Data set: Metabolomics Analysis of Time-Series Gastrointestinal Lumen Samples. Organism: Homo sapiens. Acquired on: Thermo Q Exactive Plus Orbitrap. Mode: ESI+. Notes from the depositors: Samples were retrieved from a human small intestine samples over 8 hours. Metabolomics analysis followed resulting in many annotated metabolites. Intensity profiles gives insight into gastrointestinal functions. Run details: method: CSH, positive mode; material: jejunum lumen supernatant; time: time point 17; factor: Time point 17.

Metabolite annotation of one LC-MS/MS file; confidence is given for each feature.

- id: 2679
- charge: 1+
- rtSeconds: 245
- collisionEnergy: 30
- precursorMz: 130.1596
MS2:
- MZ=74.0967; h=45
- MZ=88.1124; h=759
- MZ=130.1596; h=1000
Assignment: Composition C8H20N+; not identified further. Class: Organonitrogen compounds.
Peak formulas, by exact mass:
74.0967 = C4H12N+
88.1124 = C5H14N+
130.1596 = precursor

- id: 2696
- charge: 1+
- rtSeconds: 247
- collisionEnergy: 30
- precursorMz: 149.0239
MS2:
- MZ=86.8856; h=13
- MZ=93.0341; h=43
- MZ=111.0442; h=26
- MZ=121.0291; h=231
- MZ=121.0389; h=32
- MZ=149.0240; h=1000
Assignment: Composition C8H5O3+; not identified further. Possibly formed in the source.
Peak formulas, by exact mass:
93.0341 = C6H5O+
121.0291 = C7H5O2+
149.0240 = precursor

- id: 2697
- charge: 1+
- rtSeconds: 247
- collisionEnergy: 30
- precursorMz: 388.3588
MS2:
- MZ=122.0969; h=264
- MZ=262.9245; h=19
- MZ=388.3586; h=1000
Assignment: Likely formula C26H45NO ([M+H]+, ion C26H46NO+). Class: Benzene and substituted derivatives.
Chance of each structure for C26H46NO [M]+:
dimethyl-octadecanoyl-phenylazanium, CCCCCCCCCCCCCCCCCC(=O)[N+](C)(C)c1ccccc1: 11%
other: 89%
Peak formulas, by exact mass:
122.0969 = C8H12N+
388.3586 = precursor
